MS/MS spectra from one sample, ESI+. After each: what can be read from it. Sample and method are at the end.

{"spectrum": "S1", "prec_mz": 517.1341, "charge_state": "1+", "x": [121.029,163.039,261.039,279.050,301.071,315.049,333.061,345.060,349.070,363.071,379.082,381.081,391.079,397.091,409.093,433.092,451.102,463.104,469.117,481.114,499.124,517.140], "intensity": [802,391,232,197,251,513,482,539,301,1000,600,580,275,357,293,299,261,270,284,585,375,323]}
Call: The ion is C25H25O12+. RT = 232 s.
Peak formulas, by exact mass: m/z 517.140 C25H25O12+ (precursor); m/z 499.124 C25H23O11+; m/z 481.114 C25H21O10+; m/z 463.104 C25H19O9+; m/z 451.102 C24H19O9+; m/z 433.092 C24H17O8+; m/z 409.093 C22H17O8+; m/z 397.091 C21H17O8+; m/z 381.081 C17H17O10+; m/z 379.082 C21H15O7+; m/z 363.071 C17H15O9+; m/z 349.070 C20H13O6+; m/z 345.060 C17H13O8+; m/z 333.061 C16H13O8+; m/z 315.049 C16H11O7+; m/z 301.071 C16H13O6+; m/z 279.050 C13H11O7+; m/z 261.039 C13H9O6+; m/z 163.039 C9H7O3+; m/z 121.029 C7H5O2+

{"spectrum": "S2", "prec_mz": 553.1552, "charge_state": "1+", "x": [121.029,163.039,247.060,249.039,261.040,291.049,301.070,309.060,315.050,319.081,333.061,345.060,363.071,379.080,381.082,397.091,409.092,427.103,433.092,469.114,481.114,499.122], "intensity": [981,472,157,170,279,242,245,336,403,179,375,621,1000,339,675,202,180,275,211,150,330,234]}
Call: Likely formula C25H28O14 ([M+H]+, ion C25H29O14+). RT = 233 s.
Peak formulas, by exact mass: m/z 499.122 C25H23O11+; m/z 481.114 C25H21O10+; m/z 469.114 C24H21O10+; m/z 433.092 C24H17O8+; m/z 427.103 C22H19O9+; m/z 409.092 C22H17O8+; m/z 381.082 C17H17O10+; m/z 363.071 C17H15O9+; m/z 345.060 C17H13O8+; m/z 333.061 C16H13O8+; m/z 319.081 C16H15O7+; m/z 315.050 C16H11O7+; m/z 309.060 C14H13O8+; m/z 301.070 C16H13O6+; m/z 291.049 C14H11O7+; m/z 261.040 C13H9O6+; m/z 249.039 C12H9O6+; m/z 247.060 C13H11O5+; m/z 163.039 C9H7O3+; m/z 121.029 C7H5O2+

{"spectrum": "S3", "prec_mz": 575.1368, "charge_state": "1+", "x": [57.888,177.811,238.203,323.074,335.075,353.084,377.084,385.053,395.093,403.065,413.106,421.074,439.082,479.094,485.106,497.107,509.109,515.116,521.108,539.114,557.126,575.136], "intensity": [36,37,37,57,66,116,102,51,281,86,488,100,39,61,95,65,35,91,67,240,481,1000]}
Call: Likely formula C25H28O14 ([M+Na]+, ion C25H28NaO14+). RT = 235 s.
Peak formulas, by exact mass: m/z 575.136 C25H28NaO14+ (precursor); m/z 557.126 C25H26NaO13+; m/z 515.116 C23H24NaO12+; m/z 421.074 C17H18NaO11+; m/z 413.106 C16H22NaO11+; m/z 385.053 C17H14NaO9+; m/z 377.084 C16H18NaO9+; m/z 353.084 C14H18NaO9+; m/z 335.075 C14H16NaO8+; m/z 323.074 C13H16NaO8+

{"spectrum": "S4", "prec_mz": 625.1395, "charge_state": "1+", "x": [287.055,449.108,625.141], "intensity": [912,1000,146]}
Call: Likely formula C27H28O17 ([M+H]+, ion C27H29O17+). Likely class: Flavonoids. RT = 254 s.
Peak formulas, by exact mass: m/z 625.141 C27H29O17+ (precursor); m/z 449.108 C21H21O11+; m/z 287.055 C15H11O6+
Possible structures for C27H28O17 [M+H]+ (probability): Luteolin 4'-glucoside 7-galacturonide, O=C(O)C1OC(Oc2cc(O)c3c(=O)cc(-c4ccc(OC5OC(CO)C(O)C(O)C5O)c(O)c4)oc3c2)C(O)C(O)C1O (12%); O=C(O)C1OC(OC2C(Oc3cc(O)c4c(=O)cc(-c5ccc(O)c(O)c5)oc4c3)OC(CO)C(O)C2O)C(O)C(O)C1O (4%); none of these (84%)

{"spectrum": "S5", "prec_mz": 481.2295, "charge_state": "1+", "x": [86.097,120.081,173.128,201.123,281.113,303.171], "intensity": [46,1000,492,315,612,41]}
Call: Likely formula C22H32N4O8 ([M+H]+, ion C22H33N4O8+). Likely class: Polypeptides. RT = 254 s.
Peak formulas, by exact mass: m/z 303.171 C17H23N2O3+; m/z 281.113 C13H17N2O5+; m/z 201.123 C9H17N2O3+; m/z 173.128 C8H17N2O2+; m/z 120.081 C8H10N+; m/z 86.097 C5H12N+
Possible structures for C22H32N4O8 [M+H]+ (probability): CC(C)CC(NC(=O)C(N)CO)C(=O)NC(Cc1ccccc1)C(=O)NC(CC(=O)O)C(=O)O (in silico) (15%); CCC(C)C(NC(=O)C(N)CO)C(=O)NC(Cc1ccccc1)C(=O)NC(CC(=O)O)C(=O)O (in silico) (6%); none of these (79%)

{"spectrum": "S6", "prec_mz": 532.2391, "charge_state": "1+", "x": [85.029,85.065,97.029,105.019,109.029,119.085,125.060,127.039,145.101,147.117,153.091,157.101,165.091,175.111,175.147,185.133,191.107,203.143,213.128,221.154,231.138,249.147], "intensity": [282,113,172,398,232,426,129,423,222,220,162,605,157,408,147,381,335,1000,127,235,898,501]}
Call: Likely formula C24H34O12 ([M+NH4]+, ion C24H38NO12+). RT = 259 s.
Peak formulas, by exact mass: m/z 231.138 C15H19O2+; m/z 221.154 C14H21O2+; m/z 213.128 C15H17O+; m/z 203.143 C14H19O+; m/z 191.107 C12H15O2+; m/z 185.133 C14H17+; m/z 175.147 C13H19+; m/z 175.111 C12H15O+; m/z 165.091 C10H13O2+; m/z 157.101 C12H13+; m/z 153.091 C9H13O2+; m/z 147.117 C11H15+; m/z 145.101 C11H13+; m/z 127.039 C6H7O3+; m/z 125.060 C7H9O2+; m/z 119.085 C9H11+; m/z 109.029 C6H5O2+; m/z 105.019 C3H5O4+; m/z 97.029 C5H5O2+; m/z 85.065 C5H9O+; m/z 85.029 C4H5O2+

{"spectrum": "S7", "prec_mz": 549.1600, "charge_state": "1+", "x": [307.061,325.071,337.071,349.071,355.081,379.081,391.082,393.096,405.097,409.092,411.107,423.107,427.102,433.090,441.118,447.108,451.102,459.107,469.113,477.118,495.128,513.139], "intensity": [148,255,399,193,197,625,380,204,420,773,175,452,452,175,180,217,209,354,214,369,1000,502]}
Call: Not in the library, but it fragments like Isoschaftoside (O=c1cc(-c2ccc(O)cc2)oc2c(C3OC(CO)C(O)C(O)C3O)c(O)c(C3OCC(O)C(O)C3O)c(O)c12) offset by -15.9949 = -O. (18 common, 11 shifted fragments) That gives C26H28O13 ([M+H]+). The formula is firmer than the structure. RT = 272 s.
Peak formulas, by exact mass: m/z 513.139 C26H25O11+; m/z 495.128 C26H23O10+; m/z 477.118 C26H21O9+; m/z 459.107 C26H19O8+; m/z 451.102 C24H19O9+; m/z 447.108 C25H19O8+; m/z 433.090 C24H17O8+; m/z 427.102 C22H19O9+; m/z 423.107 C23H19O8+; m/z 411.107 C22H19O8+; m/z 405.097 C23H17O7+; m/z 355.081 C19H15O7+; m/z 337.071 C19H13O6+; m/z 325.071 C18H13O6+; m/z 307.061 C18H11O5+

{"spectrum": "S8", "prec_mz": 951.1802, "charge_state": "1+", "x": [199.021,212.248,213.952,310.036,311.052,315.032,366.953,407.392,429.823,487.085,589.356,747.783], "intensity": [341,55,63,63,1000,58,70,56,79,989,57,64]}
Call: The ion is C42H40NaO24+. RT = 278 s.
Peak formulas, by exact mass: m/z 487.085 C21H20NaO12+; m/z 315.032 C10H12NaO10+; m/z 311.052 C15H12NaO6+; m/z 199.021 C6H8NaO6+

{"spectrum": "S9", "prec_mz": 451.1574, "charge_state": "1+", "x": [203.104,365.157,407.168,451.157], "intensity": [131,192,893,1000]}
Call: Likely formula C20H28O10 ([M+Na]+, ion C20H28NaO10+). RT = 283 s.
Peak formulas, by exact mass: m/z 451.157 C20H28NaO10+ (precursor); m/z 407.168 C19H28NaO8+; m/z 365.157 C17H26NaO7+; m/z 203.104 C11H16NaO2+

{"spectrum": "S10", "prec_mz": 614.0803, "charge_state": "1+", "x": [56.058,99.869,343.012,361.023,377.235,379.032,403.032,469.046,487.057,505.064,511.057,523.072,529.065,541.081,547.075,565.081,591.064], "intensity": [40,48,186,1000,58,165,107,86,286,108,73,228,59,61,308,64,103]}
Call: Unassigned. RT = 292 s

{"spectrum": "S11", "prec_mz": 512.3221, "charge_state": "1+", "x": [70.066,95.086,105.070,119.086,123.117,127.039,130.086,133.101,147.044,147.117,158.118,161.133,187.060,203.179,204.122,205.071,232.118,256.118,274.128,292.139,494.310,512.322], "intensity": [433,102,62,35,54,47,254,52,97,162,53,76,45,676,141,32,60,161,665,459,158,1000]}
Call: Ion formula probably C27H46NO8+. RT = 295 s.
Peak formulas, by exact mass: m/z 512.322 C27H46NO8+ (precursor); m/z 494.310 C27H44NO7+; m/z 292.139 C12H22NO7+; m/z 274.128 C12H20NO6+; m/z 256.118 C12H18NO5+; m/z 232.118 C10H18NO5+; m/z 205.071 C8H13O6+; m/z 204.122 C9H18NO4+; m/z 203.179 C15H23+; m/z 187.060 C8H11O5+; m/z 161.133 C12H17+; m/z 158.118 C8H16NO2+; m/z 147.117 C11H15+; m/z 147.044 C9H7O2+; m/z 133.101 C10H13+; m/z 130.086 C6H12NO2+; m/z 127.039 C6H7O3+; m/z 123.117 C9H15+; m/z 119.086 C9H11+; m/z 105.070 C8H9+; m/z 95.086 C7H11+; m/z 70.066 C4H8N+

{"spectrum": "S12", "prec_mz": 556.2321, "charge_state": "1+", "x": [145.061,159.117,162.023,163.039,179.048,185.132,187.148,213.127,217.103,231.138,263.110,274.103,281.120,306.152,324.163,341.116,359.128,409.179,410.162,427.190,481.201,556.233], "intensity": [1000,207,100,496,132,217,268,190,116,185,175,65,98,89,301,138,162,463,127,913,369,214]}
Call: The ion is C25H38N3O9S+. Likely class: Carboxylic acids and derivatives. RT = 299 s.
Peak formulas, by exact mass: m/z 556.233 C25H38N3O9S+ (precursor); m/z 481.201 C23H33N2O7S+; m/z 427.190 C20H31N2O6S+; m/z 410.162 C20H28NO6S+; m/z 409.179 C20H29N2O5S+; m/z 341.116 C15H21N2O5S+; m/z 324.163 C17H26NO3S+; m/z 306.152 C17H24NO2S+; m/z 281.120 C15H21O3S+; m/z 274.103 C10H16N3O6+; m/z 263.110 C15H19O2S+; m/z 231.138 C15H19O2+; m/z 213.127 C15H17O+; m/z 187.148 C14H19+; m/z 185.132 C14H17+; m/z 163.039 C9H7O3+; m/z 162.023 C5H8NO3S+; m/z 159.117 C12H15+; m/z 145.061 C5H9N2O3+

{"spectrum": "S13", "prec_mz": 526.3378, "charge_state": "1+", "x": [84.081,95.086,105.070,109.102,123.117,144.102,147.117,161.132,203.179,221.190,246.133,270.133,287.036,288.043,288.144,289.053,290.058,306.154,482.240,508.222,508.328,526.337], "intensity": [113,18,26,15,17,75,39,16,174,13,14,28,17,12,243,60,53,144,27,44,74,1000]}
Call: Ion formula probably C28H48NO8+. RT = 306 s.
Peak formulas, by exact mass: m/z 526.337 C28H48NO8+ (precursor); m/z 508.328 C28H46NO7+; m/z 306.154 C13H24NO7+; m/z 288.144 C13H22NO6+; m/z 270.133 C13H20NO5+; m/z 246.133 C11H20NO5+; m/z 221.190 C15H25O+; m/z 203.179 C15H23+; m/z 161.132 C12H17+; m/z 147.117 C11H15+; m/z 144.102 C7H14NO2+; m/z 123.117 C9H15+; m/z 109.102 C8H13+; m/z 105.070 C8H9+; m/z 95.086 C7H11+; m/z 84.081 C5H10N+

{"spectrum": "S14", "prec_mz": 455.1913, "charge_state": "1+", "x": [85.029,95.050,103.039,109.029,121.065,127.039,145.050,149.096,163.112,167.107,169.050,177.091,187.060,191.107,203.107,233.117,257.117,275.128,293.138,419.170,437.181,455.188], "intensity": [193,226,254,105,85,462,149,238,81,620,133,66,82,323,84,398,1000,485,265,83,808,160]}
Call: The ion is C22H31O10+. RT = 308 s.
Peak formulas, by exact mass: m/z 455.188 C22H31O10+ (precursor); m/z 437.181 C22H29O9+; m/z 419.170 C22H27O8+; m/z 293.138 C16H21O5+; m/z 275.128 C16H19O4+; m/z 257.117 C16H17O3+; m/z 233.117 C14H17O3+; m/z 203.107 C13H15O2+; m/z 191.107 C12H15O2+; m/z 187.060 C8H11O5+; m/z 177.091 C11H13O2+; m/z 169.050 C8H9O4+; m/z 167.107 C10H15O2+; m/z 163.112 C11H15O+; m/z 149.096 C10H13O+; m/z 145.050 C6H9O4+; m/z 127.039 C6H7O3+; m/z 121.065 C8H9O+; m/z 109.029 C6H5O2+; m/z 103.039 C4H7O3+; m/z 95.050 C6H7O+; m/z 85.029 C4H5O2+

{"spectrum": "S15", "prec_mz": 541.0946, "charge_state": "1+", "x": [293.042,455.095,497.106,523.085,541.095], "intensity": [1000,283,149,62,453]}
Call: The ion is C24H22NaO13+. RT = 311 s.
Peak formulas, by exact mass: m/z 541.095 C24H22NaO13+ (precursor); m/z 523.085 C24H20NaO12+; m/z 497.106 C23H22NaO11+; m/z 455.095 C21H20NaO10+; m/z 293.042 C15H10NaO5+

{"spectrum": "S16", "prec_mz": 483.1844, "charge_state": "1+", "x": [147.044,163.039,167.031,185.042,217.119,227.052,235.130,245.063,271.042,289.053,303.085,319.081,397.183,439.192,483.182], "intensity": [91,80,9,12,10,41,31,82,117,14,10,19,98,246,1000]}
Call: Likely formula C21H32O11 ([M+Na]+, ion C21H32NaO11+). RT = 315 s.
Peak formulas, by exact mass: m/z 483.182 C21H32NaO11+ (precursor); m/z 439.192 C20H32NaO9+; m/z 397.183 C18H30NaO8+; m/z 303.085 C14H16NaO6+; m/z 289.053 C9H14NaO9+; m/z 271.042 C9H12NaO8+; m/z 245.063 C8H14NaO7+; m/z 235.130 C12H20NaO3+; m/z 227.052 C8H12NaO6+; m/z 185.042 C6H10NaO5+; m/z 163.039 C9H7O3+; m/z 147.044 C9H7O2+

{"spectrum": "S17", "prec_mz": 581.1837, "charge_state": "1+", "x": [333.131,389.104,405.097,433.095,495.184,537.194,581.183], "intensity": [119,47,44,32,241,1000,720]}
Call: Likely formula C25H34O14 ([M+Na]+, ion C25H34NaO14+). RT = 319 s.
Peak formulas, by exact mass: m/z 581.183 C25H34NaO14+ (precursor); m/z 537.194 C24H34NaO12+; m/z 495.184 C22H32NaO11+; m/z 389.104 C14H22NaO11+; m/z 333.131 C16H22NaO6+

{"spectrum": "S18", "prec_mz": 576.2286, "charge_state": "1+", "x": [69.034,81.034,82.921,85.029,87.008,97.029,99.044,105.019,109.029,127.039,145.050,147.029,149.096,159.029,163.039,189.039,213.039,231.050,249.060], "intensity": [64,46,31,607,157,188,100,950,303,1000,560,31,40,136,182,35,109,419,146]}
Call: Likely formula C25H34O14 ([M+NH4]+, ion C25H38NO14+). RT = 319 s.
Peak formulas, by exact mass: m/z 249.060 C9H13O8+; m/z 231.050 C9H11O7+; m/z 213.039 C9H9O6+; m/z 163.039 C9H7O3+; m/z 159.029 C6H7O5+; m/z 145.050 C6H9O4+; m/z 127.039 C6H7O3+; m/z 109.029 C6H5O2+; m/z 105.019 C3H5O4+; m/z 99.044 C5H7O2+; m/z 97.029 C5H5O2+; m/z 87.008 C3H3O3+; m/z 85.029 C4H5O2+; m/z 81.034 C5H5O+; m/z 69.034 C4H5O+

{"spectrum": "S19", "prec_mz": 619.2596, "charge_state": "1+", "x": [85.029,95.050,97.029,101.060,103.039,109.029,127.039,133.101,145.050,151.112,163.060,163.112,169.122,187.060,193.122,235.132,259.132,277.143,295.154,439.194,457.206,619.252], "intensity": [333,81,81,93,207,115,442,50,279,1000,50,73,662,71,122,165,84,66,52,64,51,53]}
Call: The ion is C28H43O15+. RT = 322 s.
Peak formulas, by exact mass: m/z 457.206 C22H33O10+; m/z 439.194 C22H31O9+; m/z 295.154 C16H23O5+; m/z 277.143 C16H21O4+; m/z 259.132 C16H19O3+; m/z 235.132 C14H19O3+; m/z 193.122 C12H17O2+; m/z 187.060 C8H11O5+; m/z 169.122 C10H17O2+; m/z 163.112 C11H15O+; m/z 163.060 C6H11O5+; m/z 151.112 C10H15O+; m/z 145.050 C6H9O4+; m/z 133.101 C10H13+; m/z 127.039 C6H7O3+; m/z 109.029 C6H5O2+; m/z 103.039 C4H7O3+; m/z 101.060 C5H9O2+; m/z 97.029 C5H5O2+; m/z 95.050 C6H7O+; m/z 85.029 C4H5O2+

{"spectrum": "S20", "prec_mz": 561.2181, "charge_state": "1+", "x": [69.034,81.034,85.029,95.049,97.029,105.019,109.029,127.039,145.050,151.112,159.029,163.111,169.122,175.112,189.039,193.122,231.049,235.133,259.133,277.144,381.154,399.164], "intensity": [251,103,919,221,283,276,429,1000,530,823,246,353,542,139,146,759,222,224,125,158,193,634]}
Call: Ion formula probably C25H37O14+. RT = 323 s.
Peak formulas, by exact mass: m/z 399.164 C19H27O9+; m/z 381.154 C19H25O8+; m/z 277.144 C16H21O4+; m/z 259.133 C16H19O3+; m/z 235.133 C14H19O3+; m/z 231.049 C9H11O7+; m/z 193.122 C12H17O2+; m/z 189.039 C7H9O6+; m/z 175.112 C12H15O+; m/z 169.122 C10H17O2+; m/z 163.111 C11H15O+; m/z 159.029 C6H7O5+; m/z 151.112 C10H15O+; m/z 145.050 C6H9O4+; m/z 127.039 C6H7O3+; m/z 109.029 C6H5O2+; m/z 105.019 C3H5O4+; m/z 97.029 C5H5O2+; m/z 95.049 C6H7O+; m/z 85.029 C4H5O2+; m/z 81.034 C5H5O+; m/z 69.034 C4H5O+

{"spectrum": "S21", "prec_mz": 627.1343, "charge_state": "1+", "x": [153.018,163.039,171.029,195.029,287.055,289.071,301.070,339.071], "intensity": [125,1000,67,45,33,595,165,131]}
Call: Likely formula C30H26O15 ([M+H]+, ion C30H27O15+). Likely class: Flavonoids. RT = 328 s.
Peak formulas, by exact mass: m/z 339.071 C15H15O9+; m/z 301.070 C16H13O6+; m/z 289.071 C15H13O6+; m/z 195.029 C9H7O5+; m/z 171.029 C7H7O5+; m/z 163.039 C9H7O3+; m/z 153.018 C7H5O4+

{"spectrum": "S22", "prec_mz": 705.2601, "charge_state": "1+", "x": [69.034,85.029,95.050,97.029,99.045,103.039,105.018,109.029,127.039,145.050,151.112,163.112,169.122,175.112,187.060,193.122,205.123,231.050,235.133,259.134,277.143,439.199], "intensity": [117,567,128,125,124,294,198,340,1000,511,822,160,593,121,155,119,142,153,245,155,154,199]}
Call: Ion formula probably C31H45O18+. RT = 333 s.
Peak formulas, by exact mass: m/z 277.143 C16H21O4+; m/z 259.134 C16H19O3+; m/z 235.133 C14H19O3+; m/z 231.050 C9H11O7+; m/z 205.123 C13H17O2+; m/z 193.122 C12H17O2+; m/z 187.060 C8H11O5+; m/z 175.112 C12H15O+; m/z 169.122 C10H17O2+; m/z 163.112 C11H15O+; m/z 151.112 C10H15O+; m/z 145.050 C6H9O4+; m/z 127.039 C6H7O3+; m/z 109.029 C6H5O2+; m/z 105.018 C3H5O4+; m/z 103.039 C4H7O3+; m/z 99.045 C5H7O2+; m/z 97.029 C5H5O2+; m/z 95.050 C6H7O+; m/z 85.029 C4H5O2+; m/z 69.034 C4H5O+

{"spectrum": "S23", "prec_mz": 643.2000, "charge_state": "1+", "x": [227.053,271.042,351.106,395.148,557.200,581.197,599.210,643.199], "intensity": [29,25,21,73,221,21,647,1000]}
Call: Likely formula C30H36O14 ([M+Na]+, ion C30H36NaO14+). RT = 336 s.
Peak formulas, by exact mass: m/z 643.199 C30H36NaO14+ (precursor); m/z 599.210 C29H36NaO12+; m/z 557.200 C27H34NaO11+; m/z 227.053 C8H12NaO6+
Possible structures for C30H36O14 [M+Na]+ (probability): COc1ccc(CC2COC(=O)C2Cc2ccc(OC3OC(COC(=O)CC(=O)O)C(O)C(O)C3O)c(OC)c2)cc1OC (in silico) (7%); COc1ccc(CC2C(=O)OCC2Cc2ccc(OC3OC(COC(=O)CC(=O)O)C(O)C(O)C3O)c(OC)c2)cc1OC (in silico) (4%); none of these (89%)

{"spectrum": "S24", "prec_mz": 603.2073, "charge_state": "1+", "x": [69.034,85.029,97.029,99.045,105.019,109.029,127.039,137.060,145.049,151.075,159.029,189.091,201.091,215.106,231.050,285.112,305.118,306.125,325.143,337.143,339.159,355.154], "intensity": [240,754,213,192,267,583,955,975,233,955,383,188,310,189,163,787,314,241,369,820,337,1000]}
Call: The ion is C30H35O13+. RT = 336 s.
Peak formulas, by exact mass: m/z 355.154 C21H23O5+; m/z 339.159 C21H23O4+; m/z 337.143 C21H21O4+; m/z 325.143 C20H21O4+; m/z 306.125 C20H18O3+•; m/z 305.118 C20H17O3+; m/z 285.112 C17H17O4+; m/z 231.050 C9H11O7+; m/z 215.106 C14H15O2+; m/z 201.091 C13H13O2+; m/z 189.091 C12H13O2+; m/z 159.029 C6H7O5+; m/z 151.075 C9H11O2+; m/z 145.049 C6H9O4+; m/z 137.060 C8H9O2+; m/z 127.039 C6H7O3+; m/z 109.029 C6H5O2+; m/z 105.019 C3H5O4+; m/z 99.045 C5H7O2+; m/z 97.029 C5H5O2+; m/z 85.029 C4H5O2+; m/z 69.034 C4H5O+

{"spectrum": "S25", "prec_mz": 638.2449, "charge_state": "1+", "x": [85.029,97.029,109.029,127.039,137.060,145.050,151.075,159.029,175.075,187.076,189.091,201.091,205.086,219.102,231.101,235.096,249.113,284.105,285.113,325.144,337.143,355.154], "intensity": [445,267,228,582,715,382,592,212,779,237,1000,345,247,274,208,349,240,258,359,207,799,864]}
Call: Likely formula C30H36O14 ([M+NH4]+, ion C30H40NO14+). Likely class: Lignan glycosides. RT = 336 s.
Peak formulas, by exact mass: m/z 355.154 C21H23O5+; m/z 337.143 C21H21O4+; m/z 325.144 C20H21O4+; m/z 285.113 C17H17O4+; m/z 284.105 C17H16O4+•; m/z 249.113 C14H17O4+; m/z 235.096 C13H15O4+; m/z 231.101 C14H15O3+; m/z 219.102 C13H15O3+; m/z 205.086 C12H13O3+; m/z 201.091 C13H13O2+; m/z 189.091 C12H13O2+; m/z 187.076 C12H11O2+; m/z 175.075 C11H11O2+; m/z 159.029 C6H7O5+; m/z 151.075 C9H11O2+; m/z 145.050 C6H9O4+; m/z 137.060 C8H9O2+; m/z 127.039 C6H7O3+; m/z 109.029 C6H5O2+; m/z 97.029 C5H5O2+; m/z 85.029 C4H5O2+
Possible structures for C30H36O14 [M+NH4]+ (probability): COc1ccc(C2OCC3C(c4ccc(OC5OC(COC(=O)CC(=O)O)C(O)C(O)C5O)c(OC)c4)OCC23)cc1OC (in silico) (18%); none of these (82%)

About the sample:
Sample origin: Chrysanthemum
Mass spectrometer: Orbitrap Fusion
This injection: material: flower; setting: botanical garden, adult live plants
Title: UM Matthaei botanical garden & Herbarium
Keywords: Plant peptides
Accession: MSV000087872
